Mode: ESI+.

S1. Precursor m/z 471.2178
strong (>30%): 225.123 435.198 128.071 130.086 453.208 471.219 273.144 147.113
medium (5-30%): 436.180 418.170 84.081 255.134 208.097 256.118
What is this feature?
Ion formula C18H35N2O12+; adduct and structure open. RT 1.7 min.
Peak formulas, by exact mass: 471.219 C18H35N2O12+ precursor; 453.208 C18H33N2O11+ loss of H2O; 436.180 C18H30NO11+ loss of H2O + NH3; 435.198 C18H31N2O10+ loss of 2 H2O; 418.170 C18H28NO10+ loss of 2 H2O + NH3; 273.144 C12H21N2O5+; 256.118 C12H18NO5+; 255.134 C12H19N2O4+; 225.123 C11H17N2O3+; 208.097 C11H14NO3+; 147.113 C6H15N2O2+; 130.086 C6H12NO2+; 128.071 C6H10NO2+; 84.081 C5H10N+

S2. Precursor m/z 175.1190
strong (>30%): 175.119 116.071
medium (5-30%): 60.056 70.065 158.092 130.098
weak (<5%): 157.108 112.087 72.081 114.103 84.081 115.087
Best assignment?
Neutral formula C6H14N4O2 ([M+H]+); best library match Arginine, SMILES N=C(N)NCCCC(N)C(=O)O. Regioisomers cannot be ruled out by MS2. Class: Organic acids and derivatives > Carboxylic acids and derivatives. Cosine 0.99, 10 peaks. RT 1.8 min.
Peak formulas, by exact mass: 175.119 C6H15N4O2+ precursor; 158.092 C6H12N3O2+ loss of NH3; 157.108 C6H13N4O+ loss of H2O; 130.098 C5H12N3O+ loss of CH3NO; 116.071 C5H10NO2+ (piece *CCCC(N)C(=O)O); 115.087 C5H11N2O+ loss of CH4N2O; 114.103 C5H12N3+ loss of CH3NO2; 112.087 C5H10N3+ loss of CH5NO2; 72.081 C4H10N+; 70.065 C4H8N+

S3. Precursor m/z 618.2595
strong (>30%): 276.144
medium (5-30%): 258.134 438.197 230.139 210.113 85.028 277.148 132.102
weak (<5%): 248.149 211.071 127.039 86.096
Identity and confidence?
C24H44NO17+; most likely C24H43NO17 as [M+H]+. No structure assigned. RT 2.1 min.
Peak formulas, by exact mass: 438.197 C18H32NO11+; 276.144 C12H22NO6+; 258.134 C12H20NO5+; 248.149 C11H22NO5+; 230.139 C11H20NO4+; 210.113 C11H16NO3+; 132.102 C6H14NO2+; 85.028 C4H5O2+

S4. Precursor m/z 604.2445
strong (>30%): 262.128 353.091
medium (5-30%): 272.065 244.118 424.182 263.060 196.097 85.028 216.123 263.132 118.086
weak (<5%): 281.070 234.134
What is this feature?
C23H42NO17+; most likely C23H41NO17 as [M+H]+. No structure assigned. RT 2.1 min.
Peak formulas, by exact mass: 424.182 C17H30NO11+; 263.060 C6H15O11+; 262.128 C11H20NO6+; 244.118 C11H18NO5+; 234.134 C10H20NO5+; 216.123 C10H18NO4+; 196.097 C10H14NO3+; 118.086 C5H12NO2+; 85.028 C4H5O2+

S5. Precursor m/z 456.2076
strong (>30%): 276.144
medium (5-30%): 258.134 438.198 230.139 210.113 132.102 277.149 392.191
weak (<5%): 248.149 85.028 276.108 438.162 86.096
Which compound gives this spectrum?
Ion formula C18H34NO12+; adduct and structure open. RT 2.1 min.
Peak formulas, by exact mass: 438.198 C18H32NO11+ loss of H2O; 392.191 C17H30NO9+ loss of CH2O2 + H2O; 276.144 C12H22NO6+; 276.108 C11H18NO7+; 258.134 C12H20NO5+; 248.149 C11H22NO5+; 230.139 C11H20NO4+; 210.113 C11H16NO3+; 132.102 C6H14NO2+; 85.028 C4H5O2+

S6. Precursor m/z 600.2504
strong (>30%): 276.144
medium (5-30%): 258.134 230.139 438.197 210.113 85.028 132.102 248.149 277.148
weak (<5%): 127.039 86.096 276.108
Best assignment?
Ion formula C24H42NO16+; adduct and structure open. RT 2.1 min.
Peak formulas, by exact mass: 438.197 C18H32NO11+; 276.144 C12H22NO6+; 258.134 C12H20NO5+; 248.149 C11H22NO5+; 230.139 C11H20NO4+; 210.113 C11H16NO3+; 132.102 C6H14NO2+; 127.039 C6H7O3+; 86.096 C5H12N+; 85.028 C4H5O2+

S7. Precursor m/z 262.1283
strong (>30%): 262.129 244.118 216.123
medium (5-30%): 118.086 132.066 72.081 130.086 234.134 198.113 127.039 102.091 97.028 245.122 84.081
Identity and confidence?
Ion formula C11H20NO6+; adduct and structure open. Class: Carboxylic acids and derivatives. RT 2.2 min.
Peak formulas, by exact mass: 262.129 C11H20NO6+ precursor; 244.118 C11H18NO5+ loss of H2O; 234.134 C10H20NO5+ loss of CO; 216.123 C10H18NO4+ loss of CH2O2; 198.113 C10H16NO3+ loss of CH2O2 + H2O; 132.066 C5H10NO3+; 130.086 C6H12NO2+; 127.039 C6H7O3+; 118.086 C5H12NO2+; 102.091 C5H12NO+; 97.028 C5H5O2+; 84.081 C5H10N+; 72.081 C4H10N+

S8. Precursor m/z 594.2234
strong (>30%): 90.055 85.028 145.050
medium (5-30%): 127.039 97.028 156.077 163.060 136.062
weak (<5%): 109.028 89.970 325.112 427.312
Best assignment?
Ion formula C21H40NO18+; adduct and structure open. Class: Organooxygen compounds. RT 2.3 min.
Peak formulas, by exact mass: 163.060 C6H11O5+; 145.050 C6H9O4+; 127.039 C6H7O3+; 109.028 C6H5O2+; 97.028 C5H5O2+; 85.028 C4H5O2+

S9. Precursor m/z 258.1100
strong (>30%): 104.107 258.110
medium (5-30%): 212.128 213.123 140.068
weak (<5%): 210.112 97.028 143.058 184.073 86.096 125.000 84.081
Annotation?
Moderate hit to Glycero-3-phosphocholine, C[N+](C)(C)CCOP(=O)([O-])OCC(O)CO; C8H20NO6P as [M+H]+. The formula is firmer than the structure. Belongs to Lipids and lipid-like molecules / Glycerophospholipids. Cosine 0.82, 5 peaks. RT 2.3 min.
Peak formulas, by exact mass: 258.110 C8H21NO6P+ precursor; 184.073 C5H15NO4P+ loss of C3H6O2; 125.000 C2H6O4P+; 104.107 C5H14NO+; 86.096 C5H12N+

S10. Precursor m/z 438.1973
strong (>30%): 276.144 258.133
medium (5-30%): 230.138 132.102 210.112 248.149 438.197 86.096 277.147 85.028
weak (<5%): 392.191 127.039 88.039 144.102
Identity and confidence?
Ion formula C18H32NO11+; adduct and structure open. RT 2.3 min.
Peak formulas, by exact mass: 438.197 C18H32NO11+ precursor; 392.191 C17H30NO9+ loss of CH2O2; 276.144 C12H22NO6+; 258.133 C12H20NO5+; 248.149 C11H22NO5+; 230.138 C11H20NO4+; 210.112 C11H16NO3+; 144.102 C7H14NO2+; 132.102 C6H14NO2+; 127.039 C6H7O3+; 88.039 C3H6NO2+; 86.096 C5H12N+; 85.028 C4H5O2+

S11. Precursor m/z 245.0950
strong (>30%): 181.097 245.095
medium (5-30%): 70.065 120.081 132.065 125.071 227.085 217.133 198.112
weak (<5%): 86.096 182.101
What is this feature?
C10H17N2O3S+; most likely C10H16N2O3S as [M+H]+. No structure assigned. Class: Carboxylic acids and derivatives. RT 2.4 min.
Structure candidates for C10H16N2O3S [M+H]+, most likely first: Cyclo(L-Pro-OMet), C[S+]([O-])CCC1NC(=O)C2CCCN2C1=O: 33%; none of these: 67%
Peak formulas, by exact mass: 245.095 C10H17N2O3S+ precursor; 227.085 C10H15N2O2S+ loss of H2O; 198.112 C10H16NO3+ loss of HNS; 181.097 C9H13N2O2+ loss of CH4OS; 132.065 C5H10NO3+; 125.071 C6H9N2O+; 120.081 C8H10N+; 86.096 C5H12N+; 70.065 C4H8N+

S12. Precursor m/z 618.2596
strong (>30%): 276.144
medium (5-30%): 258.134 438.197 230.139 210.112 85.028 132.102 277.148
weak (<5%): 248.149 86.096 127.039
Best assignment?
C24H44NO17+; most likely C24H43NO17 as [M+H]+. No structure assigned. RT 2.4 min.
Peak formulas, by exact mass: 438.197 C18H32NO11+; 276.144 C12H22NO6+; 258.134 C12H20NO5+; 248.149 C11H22NO5+; 230.139 C11H20NO4+; 210.112 C11H16NO3+; 132.102 C6H14NO2+; 85.028 C4H5O2+

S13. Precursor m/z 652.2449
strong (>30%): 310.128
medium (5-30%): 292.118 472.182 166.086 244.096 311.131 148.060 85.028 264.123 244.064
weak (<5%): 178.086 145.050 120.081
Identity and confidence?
Ion formula C27H42NO17+; adduct and structure open. RT 2.4 min.
Peak formulas, by exact mass: 472.182 C21H30NO11+; 310.128 C15H20NO6+; 292.118 C15H18NO5+; 264.123 C14H18NO4+; 244.096 C14H14NO3+; 166.086 C9H12NO2+; 148.060 C5H10NO4+; 85.028 C4H5O2+

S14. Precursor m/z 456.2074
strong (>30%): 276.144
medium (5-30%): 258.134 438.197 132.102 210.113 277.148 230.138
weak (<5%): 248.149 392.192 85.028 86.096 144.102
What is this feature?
Ion formula C18H34NO12+; adduct and structure open. RT 2.5 min.
Peak formulas, by exact mass: 438.197 C18H32NO11+ loss of H2O; 392.192 C17H30NO9+ loss of CH2O2 + H2O; 276.144 C12H22NO6+; 258.134 C12H20NO5+; 248.149 C11H22NO5+; 230.138 C11H20NO4+; 210.113 C11H16NO3+; 132.102 C6H14NO2+; 85.028 C4H5O2+

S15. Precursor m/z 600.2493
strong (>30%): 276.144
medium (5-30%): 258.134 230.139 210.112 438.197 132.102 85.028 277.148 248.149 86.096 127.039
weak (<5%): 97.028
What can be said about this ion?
Ion formula C24H42NO16+; adduct and structure open. RT 2.5 min.
Peak formulas, by exact mass: 438.197 C18H32NO11+; 276.144 C12H22NO6+; 258.134 C12H20NO5+; 248.149 C11H22NO5+; 230.139 C11H20NO4+; 210.112 C11H16NO3+; 132.102 C6H14NO2+; 127.039 C6H7O3+; 86.096 C5H12N+; 85.028 C4H5O2+

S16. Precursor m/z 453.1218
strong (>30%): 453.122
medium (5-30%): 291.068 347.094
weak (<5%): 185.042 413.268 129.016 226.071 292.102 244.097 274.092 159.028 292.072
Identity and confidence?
C15H26NaO14+; most likely C15H26O14 as [M+Na]+. No structure assigned. RT 2.5 min.
Structure candidates for C15H26O14 [M+Na]+, most likely first: A-Mannopyranosyl-(1->2)-a-glucopyran, O=C(O)C(CO)OC1OC(CO)C(O)C(O)C1OC1OC(CO)C(O)C(O)C1O: 7%; 2-O-[alpha-glucosyl-(1->6)-glucosyl]-glyceric acid, O=C(O)C(CO)OC1OC(COC2OC(CO)C(O)C(O)C2O)C(O)C(O)C1O: 5%; none of these: 88%
Peak formulas, by exact mass: 453.122 C15H26NaO14+ precursor; 347.094 C12H20NaO10+; 291.068 C9H16NaO9+; 185.042 C6H10NaO5+; 129.016 C3H6NaO4+

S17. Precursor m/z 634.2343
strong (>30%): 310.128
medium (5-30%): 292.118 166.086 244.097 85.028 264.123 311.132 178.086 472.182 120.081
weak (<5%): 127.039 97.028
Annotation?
Ion formula C27H40NO16+; adduct and structure open. RT 2.6 min.
Peak formulas, by exact mass: 472.182 C21H30NO11+; 310.128 C15H20NO6+; 292.118 C15H18NO5+; 264.123 C14H18NO4+; 244.097 C14H14NO3+; 178.086 C10H12NO2+; 166.086 C9H12NO2+; 127.039 C6H7O3+; 120.081 C8H10N+; 97.028 C5H5O2+; 85.028 C4H5O2+

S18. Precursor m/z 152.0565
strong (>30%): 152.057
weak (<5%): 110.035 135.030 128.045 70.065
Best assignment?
Ion formula C5H6N5O+; adduct and structure open. RT 2.6 min.
Peak formulas, by exact mass: 152.057 C5H6N5O+ precursor; 135.030 C5H3N4O+ loss of NH3; 110.035 C4H4N3O+ loss of CH2N2

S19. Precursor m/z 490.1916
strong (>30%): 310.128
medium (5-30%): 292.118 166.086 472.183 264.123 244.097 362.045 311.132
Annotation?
Ion formula C21H32NO12+; adduct and structure open. Class: Carboxylic acids and derivatives. RT 2.6 min.
Peak formulas, by exact mass: 472.183 C21H30NO11+ loss of H2O; 310.128 C15H20NO6+; 292.118 C15H18NO5+; 264.123 C14H18NO4+; 244.097 C14H14NO3+; 166.086 C9H12NO2+

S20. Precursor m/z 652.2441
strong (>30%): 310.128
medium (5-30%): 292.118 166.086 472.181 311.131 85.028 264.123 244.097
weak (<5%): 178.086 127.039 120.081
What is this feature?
Ion formula C27H42NO17+; adduct and structure open. RT 2.8 min.
Peak formulas, by exact mass: 472.181 C21H30NO11+; 310.128 C15H20NO6+; 292.118 C15H18NO5+; 264.123 C14H18NO4+; 244.097 C14H14NO3+; 166.086 C9H12NO2+; 85.028 C4H5O2+

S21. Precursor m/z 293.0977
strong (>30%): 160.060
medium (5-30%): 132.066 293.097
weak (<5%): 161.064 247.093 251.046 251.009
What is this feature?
Putatively EDTA (C10H16N2O8, [M+H]+): O=C(O)CN(CCN(CC(=O)O)CC(=O)O)CC(=O)O No standard was run, so an isomer is possible. Compound class: Carboxylic acids and derivatives. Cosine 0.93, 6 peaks. RT 2.9 min.
Peak formulas, by exact mass: 293.097 C10H17N2O8+ precursor; 247.093 C9H15N2O6+ loss of CH2O2; 160.060 C6H10NO4+ (piece *CCN(CC(=O)O)CC(=O)O); 132.066 C5H10NO3+

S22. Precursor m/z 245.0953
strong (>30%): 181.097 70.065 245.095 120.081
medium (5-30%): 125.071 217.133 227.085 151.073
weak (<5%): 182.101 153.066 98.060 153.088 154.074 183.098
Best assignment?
C10H17N2O3S+; most likely C10H16N2O3S as [M+H]+. No structure assigned. Class: Carboxylic acids and derivatives. RT 3.0 min.
Structure candidates for C10H16N2O3S [M+H]+, most likely first: Cyclo(L-Pro-OMet), C[S+]([O-])CCC1NC(=O)C2CCCN2C1=O: 34%; none of these: 66%
Peak formulas, by exact mass: 245.095 C10H17N2O3S+ precursor; 227.085 C10H15N2O2S+ loss of H2O; 181.097 C9H13N2O2+ loss of CH4OS; 153.066 C7H9N2O2+ loss of C3H8OS; 125.071 C6H9N2O+; 120.081 C8H10N+; 70.065 C4H8N+

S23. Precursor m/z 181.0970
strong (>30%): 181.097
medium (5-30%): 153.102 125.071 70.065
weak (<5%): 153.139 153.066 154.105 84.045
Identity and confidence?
Ion formula C9H13N2O2+; adduct and structure open. RT 3.1 min.
Structure candidates, most likely first: O=C1NC(CCO)C(=O)N2CCCC12 as [M+H-H2O]+: 10%; CC=C1NC(=O)C2CCCN2C1=O as [M+H]+: 10%; none of these: 80%
Peak formulas, by exact mass: 181.097 C9H13N2O2+ precursor; 153.102 C8H13N2O+ loss of CO; 153.066 C7H9N2O2+ loss of C2H4; 125.071 C6H9N2O+ loss of C3H4O; 70.065 C4H8N+

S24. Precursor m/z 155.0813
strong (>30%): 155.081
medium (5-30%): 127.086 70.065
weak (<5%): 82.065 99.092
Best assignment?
Cyclo-prolylglycine, O=C1NCC(=O)N2CCCC12 or a close isomer (C7H10N2O2, [M+H]+). Class: Carboxylic acids and derivatives. RT 3.1 min.
Structure candidates for C7H10N2O2 [M+H]+, most likely first: Cyclo-prolylglycine, O=C1NCC(=O)N2CCCC12: 92%; none of these: 8%
Peak formulas, by exact mass: 155.081 C7H11N2O2+ precursor; 127.086 C6H11N2O+ loss of CO; 99.092 C5H11N2+ loss of C2O2; 82.065 C5H8N+ loss of C2H3NO2; 70.065 C4H8N+ loss of C3H3NO2

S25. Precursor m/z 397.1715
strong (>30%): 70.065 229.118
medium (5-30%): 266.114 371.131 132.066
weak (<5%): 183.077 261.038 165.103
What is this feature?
C17H25N4O7+; most likely C17H24N4O7 as [M+H]+. No structure assigned. RT 3.1 min.
Structure candidates for C17H24N4O7 [M+H]+, most likely first: O=C1CCC(C(=O)NCC(=O)N2CCCC2C(=O)N2CC(O)CC2C(=O)O)N1 (in silico): 17%; none of these: 83%
Peak formulas, by exact mass: 266.114 C12H16N3O4+; 229.118 C10H17N2O4+; 183.077 C8H11N2O3+; 132.066 C5H10NO3+; 70.065 C4H8N+

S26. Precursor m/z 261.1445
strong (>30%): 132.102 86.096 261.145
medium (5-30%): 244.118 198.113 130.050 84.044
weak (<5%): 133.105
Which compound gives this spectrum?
Ion formula C11H21N2O5+; adduct and structure open. Class: Carboxylic acids and derivatives. RT 3.2 min.
Peak formulas, by exact mass: 261.145 C11H21N2O5+ precursor; 244.118 C11H18NO5+ loss of NH3; 198.113 C10H16NO3+ loss of CH5NO2; 132.102 C6H14NO2+; 130.050 C5H8NO3+; 86.096 C5H12N+; 84.044 C4H6NO+

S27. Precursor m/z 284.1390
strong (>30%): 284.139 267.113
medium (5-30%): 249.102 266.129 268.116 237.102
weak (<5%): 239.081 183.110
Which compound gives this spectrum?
C16H18N3O2+; most likely C16H17N3O2 as [M+H]+. No structure assigned. RT 3.2 min.
Peak formulas, by exact mass: 284.139 C16H18N3O2+ precursor; 267.113 C16H15N2O2+ loss of NH3; 266.129 C16H16N3O+ loss of H2O; 249.102 C16H13N2O+ loss of H2O + NH3; 237.102 C15H13N2O+ loss of CH5NO

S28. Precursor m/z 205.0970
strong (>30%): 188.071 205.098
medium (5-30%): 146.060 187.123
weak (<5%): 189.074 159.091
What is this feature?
[M+H]+, C11H12N2O2, NC(Cc1c[nH]c2ccccc12)C(=O)O, Tryptophan [level 2] Ambiguous: O=C(O)CNCc1c[nH]c2ccccc12 fits too. Compound class: Indoles and derivatives. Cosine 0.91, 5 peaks. RT 3.2 min.
Peak formulas, by exact mass: 205.098 C11H13N2O2+ precursor; 188.071 C11H10NO2+ loss of NH3; 159.091 C10H11N2+ loss of CH2O2; 146.060 C9H8NO+ loss of C2H5NO

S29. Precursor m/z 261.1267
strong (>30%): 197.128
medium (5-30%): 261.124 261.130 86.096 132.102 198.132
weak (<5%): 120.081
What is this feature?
C11H21N2O3S+; most likely C11H20N2O3S as [M+H]+. No structure assigned. Class: Carboxylic acids and derivatives. RT 3.3 min.
Peak formulas, by exact mass: 261.124 C11H21N2O3S+ precursor; 197.128 C10H17N2O2+ loss of CH4OS; 132.102 C6H14NO2+; 120.081 C8H10N+; 86.096 C5H12N+

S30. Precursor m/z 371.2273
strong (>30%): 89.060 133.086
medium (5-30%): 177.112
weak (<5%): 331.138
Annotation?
[M+H]+ of C16H34O9: Octaethylene glycol, OCCOCCOCCOCCOCCOCCOCCOCCO. Class: Organooxygen compounds. RT 3.3 min.
Structure candidates for C16H34O9 [M+H]+, most likely first: Octaethylene glycol, OCCOCCOCCOCCOCCOCCOCCOCCO: 92%; none of these: 8%
Peak formulas, by exact mass: 177.112 C8H17O4+ (piece *CCOCCOCCOCCO); 133.086 C6H13O3+ (piece *CCOCCOCCO); 89.060 C4H9O2+ (piece *CCOCCO)

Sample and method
Organism: Micromonospora chokoriensis
Mass spectrometer: Q Exactive
This injection: medium: A1 agar; method: Q Exactive; extract: Bligh and Dyer extraction, lower layer, methanol reconstituted
Data set: Micromonospora DesFerrioxamines
MassIVE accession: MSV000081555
